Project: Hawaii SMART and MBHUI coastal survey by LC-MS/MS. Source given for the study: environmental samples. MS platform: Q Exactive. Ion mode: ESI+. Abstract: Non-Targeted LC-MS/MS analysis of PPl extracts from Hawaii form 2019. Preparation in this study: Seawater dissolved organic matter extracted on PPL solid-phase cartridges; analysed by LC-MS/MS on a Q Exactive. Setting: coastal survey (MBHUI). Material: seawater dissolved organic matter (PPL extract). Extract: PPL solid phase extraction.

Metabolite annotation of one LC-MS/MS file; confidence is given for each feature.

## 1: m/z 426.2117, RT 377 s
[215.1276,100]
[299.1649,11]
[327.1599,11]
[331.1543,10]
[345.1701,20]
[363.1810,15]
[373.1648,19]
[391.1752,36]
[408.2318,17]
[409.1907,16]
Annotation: Ion C21H32NO8+, likely [M+NH4]+ of C21H28O8; structure open.
Assigned peaks: 215.1276 = C11H19O4+ | 299.1649 = C19H23O3+ loss of C2H9NO5 | 327.1599 = C20H23O4+ loss of CH9NO4 | 331.1543 = C19H23O5+ loss of C2H9NO3 | 345.1701 = C20H25O5+ loss of CH7NO3 | 363.1810 = C20H27O6+ loss of CH5NO2 | 373.1648 = C21H25O6+ loss of 2 H2O + NH3 | 391.1752 = C21H27O7+ loss of H2O + NH3

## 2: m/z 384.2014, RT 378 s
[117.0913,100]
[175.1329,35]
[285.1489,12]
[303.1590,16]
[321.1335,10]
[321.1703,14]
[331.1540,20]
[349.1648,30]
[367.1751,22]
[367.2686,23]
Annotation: Ion C19H30NO7+, likely [M+NH4]+ of C19H26O7; structure open.
Assigned peaks: 117.0913 = C6H13O2+ | 175.1329 = C9H19O3+ | 285.1489 = C18H21O3+ loss of CH9NO4 | 303.1590 = C18H23O4+ loss of CH7NO3 | 321.1335 = C17H21O6+ loss of C2H9NO | 321.1703 = C18H25O5+ loss of CH5NO2 | 331.1540 = C19H23O5+ loss of 2 H2O + NH3 | 349.1648 = C19H25O6+ loss of H2O + NH3 | 367.1751 = C19H27O7+ loss of NH3

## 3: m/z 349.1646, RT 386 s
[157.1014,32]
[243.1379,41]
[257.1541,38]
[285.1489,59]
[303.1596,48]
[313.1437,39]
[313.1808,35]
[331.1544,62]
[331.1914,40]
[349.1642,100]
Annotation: The ion is C19H25O6+.
Assigned peaks: 157.1014 = C12H13+ loss of C7H12O6 | 243.1379 = C16H19O2+ loss of C3H6O4 | 257.1541 = C17H21O2+ loss of C2H4O4 | 285.1489 = C18H21O3+ loss of CH2O2 + H2O | 303.1596 = C18H23O4+ loss of CH2O2 | 313.1437 = C19H21O4+ loss of 2 H2O | 331.1544 = C19H23O5+ loss of H2O | 349.1642 = precursor

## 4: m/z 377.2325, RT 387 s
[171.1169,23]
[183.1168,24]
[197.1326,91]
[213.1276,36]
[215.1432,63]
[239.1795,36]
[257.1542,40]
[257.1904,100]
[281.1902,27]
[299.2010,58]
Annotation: The ion is C22H33O5+.
Assigned peaks: 171.1169 = C13H15+ | 183.1168 = C14H15+ loss of C8H18O5 | 197.1326 = C15H17+ loss of C7H16O5 | 213.1276 = C15H17O+ loss of C7H16O4 | 215.1432 = C15H19O+ loss of C7H14O4 | 239.1795 = C18H23+ loss of C4H10O5 | 257.1542 = C17H21O2+ loss of C5H12O3 | 257.1904 = C18H25O+ loss of C4H8O4 | 281.1902 = C20H25O+ loss of C2H8O4 | 299.2010 = C20H27O2+ loss of C2H6O3

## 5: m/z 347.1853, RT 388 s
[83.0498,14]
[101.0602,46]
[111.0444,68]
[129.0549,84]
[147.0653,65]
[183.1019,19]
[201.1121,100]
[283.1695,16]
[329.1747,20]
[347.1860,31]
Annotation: The ion is C20H27O5+.
Assigned peaks: 83.0498 = C5H7O+ | 101.0602 = C5H9O2+ | 111.0444 = C6H7O2+ | 129.0549 = C6H9O3+ | 147.0653 = C6H11O4+ | 183.1019 = C10H15O3+ loss of C10H12O2 | 201.1121 = C10H17O4+ loss of C10H10O | 283.1695 = C19H23O2+ loss of CH2O2 + H2O | 329.1747 = C20H25O4+ loss of H2O | 347.1860 = precursor

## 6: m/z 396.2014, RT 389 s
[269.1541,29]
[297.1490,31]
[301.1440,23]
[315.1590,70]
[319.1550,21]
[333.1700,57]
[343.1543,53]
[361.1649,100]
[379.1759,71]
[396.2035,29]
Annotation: Ion C20H30NO7+, likely [M+NH4]+ of C20H26O7; structure open.
Assigned peaks: 269.1541 = C18H21O2+ loss of C2H9NO5 | 297.1490 = C19H21O3+ loss of CH9NO4 | 301.1440 = C18H21O4+ loss of C2H9NO3 | 315.1590 = C19H23O4+ loss of CH7NO3 | 319.1550 = C18H23O5+ loss of C2H7NO2 | 333.1700 = C19H25O5+ loss of CH5NO2 | 343.1543 = C20H23O5+ loss of 2 H2O + NH3 | 361.1649 = C20H25O6+ loss of H2O + NH3 | 379.1759 = C20H27O7+ loss of NH3 | 396.2035 = precursor

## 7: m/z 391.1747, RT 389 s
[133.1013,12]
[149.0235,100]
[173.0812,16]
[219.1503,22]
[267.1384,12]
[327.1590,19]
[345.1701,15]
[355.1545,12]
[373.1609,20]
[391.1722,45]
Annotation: Ion C21H27O7+, likely [M+H]+ of C21H26O7; structure open.
Assigned peaks: 133.1013 = C10H13+ | 149.0235 = C8H5O3+ | 173.0812 = C8H13O4+ | 267.1384 = C18H19O2+ loss of C3H8O5 | 327.1590 = C20H23O4+ loss of CH2O2 + H2O | 345.1701 = C20H25O5+ loss of CH2O2 | 355.1545 = C21H23O5+ loss of 2 H2O | 391.1722 = precursor
Candidates for C21H26O7 [M+H]+, with the chance of each: Salvinorin B, COC(=O)C1CC(O)C(=O)C2C1(C)CCC1C(=O)OC(c3ccoc3)CC12C, p=34% | not listed, p=66%

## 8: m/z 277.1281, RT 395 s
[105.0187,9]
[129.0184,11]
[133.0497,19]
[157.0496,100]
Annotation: Level 2: Triethyl citrate | C12H20O7 | [M+H]+ | CCOC(=O)CC(O)(CC(=O)OCC)C(=O)OCC Regioisomers cannot be ruled out by MS2.
Assigned peaks: 105.0187 = C3H5O4+ loss of C9H16O3 | 129.0184 = C5H5O4+ loss of C7H16O3 | 133.0497 = C5H9O4+ loss of C7H12O3 | 157.0496 = C7H9O4+ loss of C5H12O3

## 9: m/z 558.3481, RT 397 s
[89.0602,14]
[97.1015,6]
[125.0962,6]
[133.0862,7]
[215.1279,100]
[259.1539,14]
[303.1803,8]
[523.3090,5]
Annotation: Ion C25H52NO12+, likely [M+NH4]+ of C25H48O12; structure open.
Assigned peaks: 89.0602 = C4H9O2+ | 97.1015 = C7H13+ | 125.0962 = C8H13O+ | 133.0862 = C6H13O3+ | 215.1279 = C11H19O4+ | 259.1539 = C13H23O5+ | 303.1803 = C15H27O6+
Candidates for C25H48O12 [M+NH4]+, with the chance of each: O=C(O)CCCCCCCC(=O)OCCOCCOCCOCCOCCOCCOCCOCCO (in silico), p=13% | O=C(CCCCCCCC(=O)OCCOCCOCCOCCO)OCCOCCOCCOCCO (in silico), p=9% | not listed, p=78%

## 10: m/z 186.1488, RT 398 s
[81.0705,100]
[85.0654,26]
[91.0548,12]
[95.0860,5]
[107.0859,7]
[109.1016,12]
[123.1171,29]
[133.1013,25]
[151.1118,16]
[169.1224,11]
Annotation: The ion is C10H20NO2+.
Assigned peaks: 81.0705 = C6H9+ loss of C4H11NO2 | 85.0654 = C5H9O+ loss of C5H11NO | 91.0548 = C7H7+ loss of C3H13NO2 | 95.0860 = C7H11+ loss of C3H9NO2 | 107.0859 = C8H11+ loss of C2H9NO2 | 109.1016 = C8H13+ loss of C2H7NO2 | 123.1171 = C9H15+ loss of CH5NO2 | 133.1013 = C10H13+ loss of 2 H2O + NH3 | 151.1118 = C10H15O+ loss of H2O + NH3 | 169.1224 = C10H17O2+ loss of NH3

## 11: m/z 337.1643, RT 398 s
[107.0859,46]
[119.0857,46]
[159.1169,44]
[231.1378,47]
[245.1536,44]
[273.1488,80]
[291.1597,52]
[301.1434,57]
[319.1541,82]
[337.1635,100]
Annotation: Ion C18H25O6+, likely [M+H]+ of C18H24O6; structure open.
Assigned peaks: 107.0859 = C8H11+ | 119.0857 = C9H11+ | 159.1169 = C12H15+ loss of C6H10O6 | 231.1378 = C15H19O2+ loss of C3H6O4 | 245.1536 = C16H21O2+ loss of C2H4O4 | 273.1488 = C17H21O3+ loss of CH2O2 + H2O | 291.1597 = C17H23O4+ loss of CH2O2 | 301.1434 = C18H21O4+ loss of 2 H2O | 319.1541 = C18H23O5+ loss of H2O | 337.1635 = precursor

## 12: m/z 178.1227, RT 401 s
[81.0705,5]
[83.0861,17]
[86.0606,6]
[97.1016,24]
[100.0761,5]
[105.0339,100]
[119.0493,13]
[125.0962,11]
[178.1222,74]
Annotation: The ion is C11H16NO+.
Assigned peaks: 81.0705 = C6H9+ loss of C5H7NO | 83.0861 = C6H11+ loss of C5H5NO | 86.0606 = C4H8NO+ loss of C7H8 | 97.1016 = C7H13+ loss of C4H3NO | 100.0761 = C5H10NO+ loss of C6H6 | 105.0339 = C7H5O+ loss of C4H11N | 119.0493 = C8H7O+ loss of C3H9N | 125.0962 = C8H13O+ loss of C3H3N | 178.1222 = precursor

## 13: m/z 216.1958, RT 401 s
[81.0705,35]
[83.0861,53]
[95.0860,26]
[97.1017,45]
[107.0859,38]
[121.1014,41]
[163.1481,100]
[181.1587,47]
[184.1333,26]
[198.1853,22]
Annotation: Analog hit: 3-hydroxylauric acid | CCCCCCCCCC(O)CC(=O)O | [M+H]+ | delta -0.9840 | +HN -O. That gives C12H25NO2 ([M+H]+). Probably O replaced by NH (such as acid to amide); the site is not known. The link is tentative.
Assigned peaks: 81.0705 = C6H9+ loss of C6H17NO2 | 83.0861 = C6H11+ loss of C6H15NO2 | 95.0860 = C7H11+ loss of C5H15NO2 | 97.1017 = C7H13+ loss of C5H13NO2 | 107.0859 = C8H11+ loss of C4H15NO2 | 121.1014 = C9H13+ loss of C3H13NO2 | 163.1481 = C12H19+ loss of 2 H2O + NH3 | 181.1587 = C12H21O+ loss of H2O + NH3 | 198.1853 = C12H24NO+ loss of H2O

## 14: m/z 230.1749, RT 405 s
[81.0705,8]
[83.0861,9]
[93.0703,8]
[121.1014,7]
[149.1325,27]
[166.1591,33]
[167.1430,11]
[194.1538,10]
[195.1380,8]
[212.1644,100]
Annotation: Ion C12H24NO3+, likely [M+H]+ of C12H23NO3; structure open.
Assigned peaks: 81.0705 = C6H9+ loss of C6H15NO3 | 83.0861 = C6H11+ loss of C6H13NO3 | 93.0703 = C7H9+ loss of C5H15NO3 | 121.1014 = C9H13+ loss of C3H11NO3 | 149.1325 = C11H17+ loss of CH7NO3 | 166.1591 = C11H20N+ loss of CH2O2 + H2O | 167.1430 = C11H19O+ loss of CH5NO2 | 194.1538 = C12H20NO+ loss of 2 H2O | 195.1380 = C12H19O2+ loss of H2O + NH3 | 212.1644 = C12H22NO2+ loss of H2O
Candidates for C12H23NO3 [M+H]+, with the chance of each: 12-amino-12-oxododecanoic acid, NC(=O)CCCCCCCCCCC(=O)O (in silico), p=21% | not listed, p=79%

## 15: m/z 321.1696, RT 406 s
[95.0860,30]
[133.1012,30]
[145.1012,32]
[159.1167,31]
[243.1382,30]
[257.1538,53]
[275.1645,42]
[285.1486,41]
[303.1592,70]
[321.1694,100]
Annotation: The ion is C18H25O5+.
Assigned peaks: 95.0860 = C7H11+ | 133.1012 = C10H13+ loss of C8H12O5 | 145.1012 = C11H13+ loss of C7H12O5 | 159.1167 = C12H15+ loss of C6H10O5 | 243.1382 = C16H19O2+ loss of C2H6O3 | 257.1538 = C17H21O2+ loss of CH2O2 + H2O | 275.1645 = C17H23O3+ loss of CH2O2 | 285.1486 = C18H21O3+ loss of 2 H2O | 303.1592 = C18H23O4+ loss of H2O | 321.1694 = precursor

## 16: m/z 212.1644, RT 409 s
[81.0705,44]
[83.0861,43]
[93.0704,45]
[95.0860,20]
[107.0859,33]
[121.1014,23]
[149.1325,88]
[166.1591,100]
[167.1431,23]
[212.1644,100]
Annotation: The ion is C12H22NO2+.
Assigned peaks: 81.0705 = C6H9+ loss of C6H13NO2 | 83.0861 = C6H11+ loss of C6H11NO2 | 93.0704 = C7H9+ loss of C5H13NO2 | 95.0860 = C7H11+ loss of C5H11NO2 | 107.0859 = C8H11+ loss of C4H11NO2 | 121.1014 = C9H13+ loss of C3H9NO2 | 149.1325 = C11H17+ loss of CH5NO2 | 166.1591 = C11H20N+ loss of CH2O2 | 167.1431 = C11H19O+ loss of CH3NO | 212.1644 = precursor

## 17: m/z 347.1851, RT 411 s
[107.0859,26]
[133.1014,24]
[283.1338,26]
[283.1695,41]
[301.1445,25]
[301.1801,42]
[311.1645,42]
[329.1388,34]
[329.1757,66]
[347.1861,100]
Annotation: The ion is C20H27O5+.
Assigned peaks: 107.0859 = C8H11+ | 133.1014 = C10H13+ | 283.1338 = C18H19O3+ loss of C2H8O2 | 283.1695 = C19H23O2+ loss of CH2O2 + H2O | 301.1445 = C18H21O4+ loss of C2H6O | 301.1801 = C19H25O3+ loss of CH2O2 | 311.1645 = C20H23O3+ loss of 2 H2O | 329.1757 = C20H25O4+ loss of H2O | 347.1861 = precursor

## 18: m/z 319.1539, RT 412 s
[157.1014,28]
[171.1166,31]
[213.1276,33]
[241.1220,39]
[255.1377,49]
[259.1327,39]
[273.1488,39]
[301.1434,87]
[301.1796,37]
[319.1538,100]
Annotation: The ion is C18H23O5+.
Assigned peaks: 157.1014 = C12H13+ loss of C6H10O5 | 171.1166 = C13H15+ loss of C5H8O5 | 213.1276 = C15H17O+ loss of C3H6O4 | 241.1220 = C16H17O2+ loss of C2H6O3 | 255.1377 = C17H19O2+ loss of CH2O2 + H2O | 259.1327 = C16H19O3+ loss of C2H4O2 | 273.1488 = C17H21O3+ loss of CH2O2 | 301.1434 = C18H21O4+ loss of H2O | 319.1538 = precursor

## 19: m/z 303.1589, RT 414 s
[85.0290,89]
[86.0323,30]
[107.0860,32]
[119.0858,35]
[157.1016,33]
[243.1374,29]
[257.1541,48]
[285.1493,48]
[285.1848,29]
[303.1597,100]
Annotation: The ion is C18H23O4+.
Assigned peaks: 85.0290 = C4H5O2+ | 107.0860 = C8H11+ loss of C10H12O4 | 119.0858 = C9H11+ loss of C9H12O4 | 157.1016 = C12H13+ loss of C6H10O4 | 257.1541 = C17H21O2+ loss of CH2O2 | 285.1493 = C18H21O3+ loss of H2O | 303.1597 = precursor

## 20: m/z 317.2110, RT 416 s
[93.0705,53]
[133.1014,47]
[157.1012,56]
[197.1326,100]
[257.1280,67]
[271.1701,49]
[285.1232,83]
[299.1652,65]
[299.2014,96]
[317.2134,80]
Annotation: The ion is C20H29O3+.
Assigned peaks: 93.0705 = C7H9+ | 133.1014 = C10H13+ loss of C10H16O3 | 157.1012 = C12H13+ loss of C8H16O3 | 197.1326 = C15H17+ loss of C5H12O3 | 271.1701 = C18H23O2+ loss of C2H6O | 299.2014 = C20H27O2+ loss of H2O | 317.2134 = precursor

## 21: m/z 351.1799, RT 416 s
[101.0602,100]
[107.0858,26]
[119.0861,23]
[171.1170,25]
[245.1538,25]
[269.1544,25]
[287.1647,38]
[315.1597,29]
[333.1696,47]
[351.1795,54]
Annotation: Ion C19H27O6+, likely [M+H]+ of C19H26O6; structure open.
Assigned peaks: 101.0602 = C5H9O2+ | 107.0858 = C8H11+ | 119.0861 = C9H11+ | 171.1170 = C13H15+ loss of C6H12O6 | 245.1538 = C16H21O2+ loss of C3H6O4 | 269.1544 = C18H21O2+ loss of CH6O4 | 287.1647 = C18H23O3+ loss of CH2O2 + H2O | 315.1597 = C19H23O4+ loss of 2 H2O | 333.1696 = C19H25O5+ loss of H2O | 351.1795 = precursor

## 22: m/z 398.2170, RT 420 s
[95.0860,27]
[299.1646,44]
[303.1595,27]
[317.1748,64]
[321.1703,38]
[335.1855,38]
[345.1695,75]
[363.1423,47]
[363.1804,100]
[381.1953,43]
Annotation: Ion C20H32NO7+, likely [M+NH4]+ of C20H28O7; structure open.
Assigned peaks: 95.0860 = C7H11+ | 299.1646 = C19H23O3+ loss of CH9NO4 | 303.1595 = C18H23O4+ loss of C2H9NO3 | 317.1748 = C19H25O4+ loss of CH7NO3 | 321.1703 = C18H25O5+ loss of C2H7NO2 | 335.1855 = C19H27O5+ loss of CH5NO2 | 345.1695 = C20H25O5+ loss of 2 H2O + NH3 | 363.1804 = C20H27O6+ loss of H2O + NH3

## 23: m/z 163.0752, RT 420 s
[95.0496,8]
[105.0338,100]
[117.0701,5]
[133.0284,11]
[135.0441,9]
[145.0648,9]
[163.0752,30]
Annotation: The ion is C10H11O2+.
Assigned peaks: 95.0496 = C6H7O+ loss of C4H4O | 105.0338 = C7H5O+ loss of C3H6O | 117.0701 = C9H9+ loss of CH2O2 | 133.0284 = C8H5O2+ loss of C2H6 | 135.0441 = C8H7O2+ loss of C2H4 | 145.0648 = C10H9O+ loss of H2O | 163.0752 = precursor

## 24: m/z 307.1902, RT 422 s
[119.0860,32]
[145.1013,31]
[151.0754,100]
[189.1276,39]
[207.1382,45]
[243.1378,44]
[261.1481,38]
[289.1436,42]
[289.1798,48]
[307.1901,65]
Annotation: The ion is C18H27O4+.
Assigned peaks: 119.0860 = C9H11+ loss of C9H16O4 | 145.1013 = C11H13+ loss of C7H14O4 | 151.0754 = C9H11O2+ loss of C9H16O2 | 189.1276 = C13H17O+ loss of C5H10O3 | 207.1382 = C13H19O2+ loss of C5H8O2 | 243.1378 = C16H19O2+ loss of C2H8O2 | 289.1798 = C18H25O3+ loss of H2O | 307.1901 = precursor

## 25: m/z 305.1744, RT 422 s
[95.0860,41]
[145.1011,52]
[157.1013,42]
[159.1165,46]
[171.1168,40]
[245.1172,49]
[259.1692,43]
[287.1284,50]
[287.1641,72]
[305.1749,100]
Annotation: The ion is C18H25O4+.
Assigned peaks: 95.0860 = C7H11+ | 145.1011 = C11H13+ loss of C7H12O4 | 157.1013 = C12H13+ loss of C6H12O4 | 159.1165 = C12H15+ loss of C6H10O4 | 171.1168 = C13H15+ loss of C5H10O4 | 245.1172 = C15H17O3+ loss of C3H8O | 259.1692 = C17H23O2+ loss of CH2O2 | 287.1641 = C18H23O3+ loss of H2O | 305.1749 = precursor

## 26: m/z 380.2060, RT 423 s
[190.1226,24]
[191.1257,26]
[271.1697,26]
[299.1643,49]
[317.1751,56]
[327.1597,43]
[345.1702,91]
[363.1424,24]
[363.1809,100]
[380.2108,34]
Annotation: The ion is C20H30NO6+.
Assigned peaks: 190.1226 = C12H16NO+ loss of C8H14O5 | 271.1697 = C18H23O2+ loss of C2H7NO4 | 299.1643 = C19H23O3+ loss of CH7NO3 | 317.1751 = C19H25O4+ loss of CH5NO2 | 327.1597 = C20H23O4+ loss of 2 H2O + NH3 | 345.1702 = C20H25O5+ loss of H2O + NH3 | 363.1809 = C20H27O6+ loss of NH3 | 380.2108 = precursor

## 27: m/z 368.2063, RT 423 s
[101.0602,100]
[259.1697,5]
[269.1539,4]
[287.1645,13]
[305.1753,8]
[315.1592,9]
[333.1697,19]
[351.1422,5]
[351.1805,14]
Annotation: Ion C19H30NO6+, likely [M+NH4]+ of C19H26O6; structure open.
Assigned peaks: 101.0602 = C5H9O2+ | 259.1697 = C17H23O2+ loss of C2H7NO4 | 269.1539 = C18H21O2+ loss of CH9NO4 | 287.1645 = C18H23O3+ loss of CH7NO3 | 305.1753 = C18H25O4+ loss of CH5NO2 | 315.1592 = C19H23O4+ loss of 2 H2O + NH3 | 333.1697 = C19H25O5+ loss of H2O + NH3 | 351.1805 = C19H27O6+ loss of NH3

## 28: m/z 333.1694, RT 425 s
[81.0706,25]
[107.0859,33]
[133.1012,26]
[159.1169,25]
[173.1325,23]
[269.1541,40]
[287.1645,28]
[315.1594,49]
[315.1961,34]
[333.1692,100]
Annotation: The ion is C19H25O5+.
Assigned peaks: 81.0706 = C6H9+ | 107.0859 = C8H11+ | 133.1012 = C10H13+ | 159.1169 = C12H15+ loss of C7H10O5 | 173.1325 = C13H17+ loss of C6H8O5 | 269.1541 = C18H21O2+ loss of CH2O2 + H2O | 287.1645 = C18H23O3+ loss of CH2O2 | 315.1594 = C19H23O4+ loss of H2O | 333.1692 = precursor

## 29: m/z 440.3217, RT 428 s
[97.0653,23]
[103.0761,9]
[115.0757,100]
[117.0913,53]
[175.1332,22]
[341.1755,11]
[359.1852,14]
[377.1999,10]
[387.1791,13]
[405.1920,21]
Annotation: Ion C21H46NO8+, likely [M+NH4]+ of C21H42O8; structure open.
Assigned peaks: 97.0653 = C6H9O+ | 103.0761 = C5H11O2+ | 115.0757 = C6H11O2+ | 117.0913 = C6H13O2+ | 175.1332 = C9H19O3+

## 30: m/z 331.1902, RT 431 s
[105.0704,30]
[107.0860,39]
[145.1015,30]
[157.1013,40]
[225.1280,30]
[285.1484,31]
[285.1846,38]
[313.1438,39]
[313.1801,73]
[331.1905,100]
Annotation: The ion is C20H27O4+.
Assigned peaks: 105.0704 = C8H9+ | 107.0860 = C8H11+ | 145.1015 = C11H13+ loss of C9H14O4 | 157.1013 = C12H13+ loss of C8H14O4 | 225.1280 = C16H17O+ loss of C4H10O3 | 285.1484 = C18H21O3+ loss of C2H6O | 285.1846 = C19H25O2+ loss of CH2O2 | 313.1801 = C20H25O3+ loss of H2O | 331.1905 = precursor

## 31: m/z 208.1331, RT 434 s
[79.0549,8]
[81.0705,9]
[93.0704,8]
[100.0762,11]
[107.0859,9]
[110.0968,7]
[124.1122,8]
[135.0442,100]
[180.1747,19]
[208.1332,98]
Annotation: The ion is C12H18NO2+. Likely class: Benzene and substituted derivatives.
Assigned peaks: 79.0549 = C6H7+ loss of C6H11NO2 | 81.0705 = C6H9+ loss of C6H9NO2 | 93.0704 = C7H9+ loss of C5H9NO2 | 100.0762 = C5H10NO+ loss of C7H8O | 107.0859 = C8H11+ loss of C4H7NO2 | 110.0968 = C7H12N+ loss of C5H6O2 | 124.1122 = C8H14N+ loss of C4H4O2 | 135.0442 = C8H7O2+ loss of C4H11N | 208.1332 = precursor

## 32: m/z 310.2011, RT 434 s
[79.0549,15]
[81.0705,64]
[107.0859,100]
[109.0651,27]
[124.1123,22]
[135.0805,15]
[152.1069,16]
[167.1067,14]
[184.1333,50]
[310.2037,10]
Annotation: The ion is C17H28NO4+.
Assigned peaks: 79.0549 = C6H7+ | 81.0705 = C6H9+ | 107.0859 = C8H11+ | 109.0651 = C7H9O+ | 124.1123 = C8H14N+ loss of C9H14O4 | 135.0805 = C9H11O+ loss of C8H17NO3 | 152.1069 = C9H14NO+ loss of C8H14O3 | 167.1067 = C10H15O2+ loss of C7H13NO2 | 184.1333 = C10H18NO2+ loss of C7H10O2 | 310.2037 = precursor

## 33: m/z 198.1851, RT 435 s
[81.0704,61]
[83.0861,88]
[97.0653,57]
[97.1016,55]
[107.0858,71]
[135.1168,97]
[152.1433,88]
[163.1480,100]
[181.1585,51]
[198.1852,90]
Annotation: Ion C12H24NO+, likely [M+H]+ of C12H23NO; structure open.
Assigned peaks: 81.0704 = C6H9+ loss of C6H15NO | 83.0861 = C6H11+ loss of C6H13NO | 97.0653 = C6H9O+ loss of C6H15N | 97.1016 = C7H13+ loss of C5H11NO | 107.0858 = C8H11+ loss of C4H13NO | 135.1168 = C10H15+ loss of C2H9NO | 152.1433 = C10H18N+ loss of C2H6O | 163.1480 = C12H19+ loss of H2O + NH3 | 181.1585 = C12H21O+ loss of NH3 | 198.1852 = precursor

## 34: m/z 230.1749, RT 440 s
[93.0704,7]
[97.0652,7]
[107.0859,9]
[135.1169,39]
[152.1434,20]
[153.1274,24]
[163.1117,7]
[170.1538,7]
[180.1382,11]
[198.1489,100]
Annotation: Ion C12H24NO3+, likely [M+H]+ of C12H23NO3; structure open.
Assigned peaks: 93.0704 = C7H9+ loss of C5H15NO3 | 97.0652 = C6H9O+ loss of C6H15NO2 | 107.0859 = C8H11+ loss of C4H13NO3 | 135.1169 = C10H15+ loss of C2H9NO3 | 152.1434 = C10H18N+ loss of C2H6O3 | 153.1274 = C10H17O+ loss of C2H7NO2 | 163.1117 = C11H15O+ loss of CH9NO2 | 170.1538 = C10H20NO+ loss of C2H4O2 | 180.1382 = C11H18NO+ loss of CH6O2 | 198.1489 = C11H20NO2+ loss of CH4O

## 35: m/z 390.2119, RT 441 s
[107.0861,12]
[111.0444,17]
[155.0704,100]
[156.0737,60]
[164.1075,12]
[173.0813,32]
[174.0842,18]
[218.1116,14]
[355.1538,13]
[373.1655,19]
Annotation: Ion C18H32NO8+, likely [M+NH4]+ of C18H28O8; structure open.
Assigned peaks: 107.0861 = C8H11+ | 111.0444 = C6H7O2+ | 155.0704 = C8H11O3+ | 164.1075 = C10H14NO+ | 173.0813 = C8H13O4+

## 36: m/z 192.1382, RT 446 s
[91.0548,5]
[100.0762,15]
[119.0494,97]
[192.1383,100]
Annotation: [M+H]+ of C12H17NO: DEET, CCN(CC)C(=O)c1cccc(C)c1, or an isomer much like it.
Assigned peaks: 91.0548 = C7H7+ loss of C5H11NO | 100.0762 = C5H10NO+ loss of C7H8 | 119.0494 = C8H7O+ loss of C4H11N | 192.1383 = precursor
Candidates for C12H17NO [M+H]+, with the chance of each: DEET, CCN(CC)C(=O)c1cccc(C)c1, p=47% | not listed, p=53%

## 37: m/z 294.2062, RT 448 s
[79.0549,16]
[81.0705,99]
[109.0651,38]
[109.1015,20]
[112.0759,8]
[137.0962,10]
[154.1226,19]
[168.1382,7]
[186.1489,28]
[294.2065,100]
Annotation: The ion is C17H28NO3+.
Assigned peaks: 79.0549 = C6H7+ | 81.0705 = C6H9+ | 109.0651 = C7H9O+ loss of C10H19NO2 | 109.1015 = C8H13+ loss of C9H15NO3 | 112.0759 = C6H10NO+ loss of C11H18O2 | 137.0962 = C9H13O+ loss of C8H15NO2 | 154.1226 = C9H16NO+ loss of C8H12O2 | 168.1382 = C10H18NO+ loss of C7H10O2 | 186.1489 = C10H20NO2+ loss of C7H8O | 294.2065 = precursor

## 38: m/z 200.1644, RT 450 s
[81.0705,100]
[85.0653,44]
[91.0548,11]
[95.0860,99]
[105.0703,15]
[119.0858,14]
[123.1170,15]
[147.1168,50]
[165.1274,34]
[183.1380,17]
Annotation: The ion is C11H22NO2+.
Assigned peaks: 81.0705 = C6H9+ loss of C5H13NO2 | 85.0653 = C5H9O+ loss of C6H13NO | 91.0548 = C7H7+ loss of C4H15NO2 | 95.0860 = C7H11+ loss of C4H11NO2 | 105.0703 = C8H9+ loss of C3H13NO2 | 119.0858 = C9H11+ loss of C2H11NO2 | 123.1170 = C9H15+ loss of C2H7NO2 | 147.1168 = C11H15+ loss of 2 H2O + NH3 | 165.1274 = C11H17O+ loss of H2O + NH3 | 183.1380 = C11H19O2+ loss of NH3
